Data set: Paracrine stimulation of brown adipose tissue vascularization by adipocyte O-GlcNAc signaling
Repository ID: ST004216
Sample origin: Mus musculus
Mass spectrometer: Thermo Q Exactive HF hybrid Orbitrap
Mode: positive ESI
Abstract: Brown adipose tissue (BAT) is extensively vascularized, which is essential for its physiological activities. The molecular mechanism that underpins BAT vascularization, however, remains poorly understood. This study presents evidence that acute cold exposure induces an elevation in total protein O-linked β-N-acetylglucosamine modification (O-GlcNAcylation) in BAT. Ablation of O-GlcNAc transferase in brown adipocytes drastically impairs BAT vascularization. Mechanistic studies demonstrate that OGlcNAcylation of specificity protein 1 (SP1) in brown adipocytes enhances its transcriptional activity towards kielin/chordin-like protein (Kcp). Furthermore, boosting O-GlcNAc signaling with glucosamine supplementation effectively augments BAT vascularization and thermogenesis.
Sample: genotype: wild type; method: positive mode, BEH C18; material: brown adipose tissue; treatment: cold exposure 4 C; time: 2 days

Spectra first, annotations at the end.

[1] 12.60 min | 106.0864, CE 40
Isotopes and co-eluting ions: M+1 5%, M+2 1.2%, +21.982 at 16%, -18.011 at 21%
60.0447 | 5 = C2H6NO+ / 62.0602 | 2 / 68.0497 | 2 / 68.9523 | 3 / 70.0653 | 87 = C4H8N+ / 88.0758 | 100 = C4H10NO+ / 106.0864 | 62 = C4H12NO2+ precursor
[2] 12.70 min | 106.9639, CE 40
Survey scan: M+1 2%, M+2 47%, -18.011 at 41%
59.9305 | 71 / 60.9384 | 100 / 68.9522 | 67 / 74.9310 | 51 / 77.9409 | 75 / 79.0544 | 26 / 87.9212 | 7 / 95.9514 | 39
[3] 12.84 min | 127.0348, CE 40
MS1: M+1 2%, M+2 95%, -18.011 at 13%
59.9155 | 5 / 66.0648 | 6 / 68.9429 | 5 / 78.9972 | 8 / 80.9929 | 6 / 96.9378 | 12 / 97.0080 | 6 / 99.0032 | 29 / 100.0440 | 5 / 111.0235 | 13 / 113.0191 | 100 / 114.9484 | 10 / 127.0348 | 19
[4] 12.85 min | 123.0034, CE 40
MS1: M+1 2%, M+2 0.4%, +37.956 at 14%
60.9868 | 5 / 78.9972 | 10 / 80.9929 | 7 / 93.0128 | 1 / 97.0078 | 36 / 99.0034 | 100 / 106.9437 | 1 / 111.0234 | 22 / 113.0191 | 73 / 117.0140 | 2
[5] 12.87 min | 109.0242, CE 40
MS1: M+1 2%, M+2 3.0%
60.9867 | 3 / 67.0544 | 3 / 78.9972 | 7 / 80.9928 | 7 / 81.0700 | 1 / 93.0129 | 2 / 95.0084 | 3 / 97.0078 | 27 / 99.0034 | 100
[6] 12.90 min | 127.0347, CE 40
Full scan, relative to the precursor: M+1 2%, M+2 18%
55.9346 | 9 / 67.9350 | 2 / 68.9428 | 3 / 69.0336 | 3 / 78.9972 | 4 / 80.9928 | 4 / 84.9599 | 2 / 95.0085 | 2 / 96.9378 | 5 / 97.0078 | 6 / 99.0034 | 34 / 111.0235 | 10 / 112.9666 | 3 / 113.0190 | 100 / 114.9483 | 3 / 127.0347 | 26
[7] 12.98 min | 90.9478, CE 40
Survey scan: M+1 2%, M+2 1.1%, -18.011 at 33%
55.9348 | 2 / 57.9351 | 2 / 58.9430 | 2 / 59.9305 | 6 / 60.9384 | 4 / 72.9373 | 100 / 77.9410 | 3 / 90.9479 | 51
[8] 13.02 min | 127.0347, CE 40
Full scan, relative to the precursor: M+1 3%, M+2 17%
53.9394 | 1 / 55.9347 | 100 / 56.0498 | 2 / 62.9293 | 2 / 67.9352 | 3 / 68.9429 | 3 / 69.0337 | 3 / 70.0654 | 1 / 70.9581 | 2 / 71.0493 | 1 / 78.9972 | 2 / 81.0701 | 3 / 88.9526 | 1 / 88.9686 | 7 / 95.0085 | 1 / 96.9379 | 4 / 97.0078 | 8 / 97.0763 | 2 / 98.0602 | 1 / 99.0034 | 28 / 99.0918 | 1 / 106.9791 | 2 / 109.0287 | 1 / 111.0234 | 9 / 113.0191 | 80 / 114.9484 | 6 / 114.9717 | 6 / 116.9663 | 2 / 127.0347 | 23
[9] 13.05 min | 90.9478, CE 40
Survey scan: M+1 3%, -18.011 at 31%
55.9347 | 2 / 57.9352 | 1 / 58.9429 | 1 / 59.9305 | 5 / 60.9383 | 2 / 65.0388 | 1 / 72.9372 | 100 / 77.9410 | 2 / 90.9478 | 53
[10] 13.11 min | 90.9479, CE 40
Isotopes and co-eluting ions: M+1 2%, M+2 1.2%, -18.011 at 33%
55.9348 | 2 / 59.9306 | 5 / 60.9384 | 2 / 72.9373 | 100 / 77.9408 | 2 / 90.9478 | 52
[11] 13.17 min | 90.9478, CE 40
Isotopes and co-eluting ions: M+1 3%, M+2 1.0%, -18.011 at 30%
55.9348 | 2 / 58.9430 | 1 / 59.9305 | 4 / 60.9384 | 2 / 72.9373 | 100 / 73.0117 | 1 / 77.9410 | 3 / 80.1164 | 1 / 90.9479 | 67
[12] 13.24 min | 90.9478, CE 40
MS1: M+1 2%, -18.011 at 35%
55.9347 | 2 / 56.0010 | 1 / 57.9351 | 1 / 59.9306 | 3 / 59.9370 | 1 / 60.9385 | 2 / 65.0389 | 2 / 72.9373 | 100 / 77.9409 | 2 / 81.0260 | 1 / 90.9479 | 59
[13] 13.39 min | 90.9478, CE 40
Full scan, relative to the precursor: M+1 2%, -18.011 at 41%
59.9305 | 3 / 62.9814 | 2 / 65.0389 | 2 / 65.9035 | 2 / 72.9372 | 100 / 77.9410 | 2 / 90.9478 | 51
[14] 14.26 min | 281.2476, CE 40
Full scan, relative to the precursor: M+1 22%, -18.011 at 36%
55.0546 | 51 = C4H7+ / 57.0703 | 31 = C4H9+ / 67.0545 | 43 = C5H7+ / 69.0700 | 100 = C5H9+ / 71.0857 | 22 = C5H11+ / 81.0700 | 72 = C6H9+ / 83.0856 | 70 = C6H11+ / 91.0545 | 24 = C7H7+ / 93.0701 | 28 = C7H9+ / 95.0856 | 63 = C7H11+ / 97.0651 | 15 = C6H9O+ / 97.1013 | 57 = C7H13+ / 105.0702 | 25 = C8H9+ / 107.0859 | 29 = C8H11+ / 109.1014 | 44 = C8H13+ / 111.1172 | 26 = C8H15+ / 119.0860 | 25 = C9H11+ / 121.1017 | 18 = C9H13+ / 123.1168 | 15 = C9H15+ / 133.1014 | 26 = C10H13+ / 135.1171 | 15 = C10H15+ / 147.1172 | 30 = C11H15+ / 149.1329 | 22 = C11H17+ / 161.1326 | 24 / 165.1277 | 21 = C11H17O+ / 175.1487 | 13 / 180.8885 | 32 / 193.1589 | 15 = C13H21O+ / 198.8989 | 13 / 208.8836 | 40 / 221.2256 | 19 / 226.8936 | 96 / 236.8782 | 32 / 245.2259 | 69 = C18H29+ / 254.8885 | 47 / 263.2372 | 64 = C18H31O+
[15] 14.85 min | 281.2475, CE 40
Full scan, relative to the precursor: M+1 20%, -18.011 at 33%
55.0546 | 50 = C4H7+ / 57.0702 | 14 = C4H9+ / 67.0545 | 37 = C5H7+ / 69.0700 | 100 = C5H9+ / 71.0857 | 14 = C5H11+ / 81.0700 | 68 = C6H9+ / 83.0856 | 72 = C6H11+ / 91.0545 | 15 = C7H7+ / 93.0702 | 16 = C7H9+ / 95.0858 | 86 = C7H11+ / 97.1014 | 60 = C7H13+ / 105.0701 | 24 = C8H9+ / 107.0859 | 21 = C8H11+ / 109.1014 | 45 = C8H13+ / 111.1170 | 37 = C8H15+ / 119.0857 | 31 = C9H11+ / 121.1014 | 30 = C9H13+ / 123.1171 | 18 = C9H15+ / 133.1014 | 34 = C10H13+ / 137.0968 | 13 = C9H13O+ / 137.1446 | 11 / 147.1171 | 37 = C11H15+ / 149.1328 | 17 = C11H17+ / 151.1122 | 19 = C10H15O+ / 161.1330 | 19 / 163.1485 | 13 = C12H19+ / 175.1485 | 29 / 179.1435 | 16 = C12H19O+ / 180.8886 | 39 / 189.1643 | 16 / 208.8832 | 20 / 221.2274 | 14 = C16H29+ / 226.8939 | 75 / 245.2265 | 91 = C18H29+ / 254.8884 | 32 / 263.2374 | 51 = C18H31O+

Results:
1 (106.0864): [M+H]+ of C4H11NO2: Diethanolamine, OCCNCCO. Likely class: Organonitrogen compounds.
Possible structures for C4H11NO2 [M+H]+ (probability): Diethanolamine, OCCNCCO 0.92; other 0.08
2 (106.9639): No annotation.
3 (127.0348): Unassigned.
4 (123.0034): Unassigned.
5 (109.0242): No annotation.
6 (127.0347): Not annotated.
7 (90.9478): Unknown.
8 (127.0347): No annotation.
9 (90.9478): No confident match or formula.
10 (90.9479): Unassigned.
11 (90.9478): Not annotated.
12 (90.9478): Unassigned.
13 (90.9478): Not annotated.
14 (281.2476): Composition C18H33O2+; not identified further.
15 (281.2475): Composition C18H33O2+; not identified further.
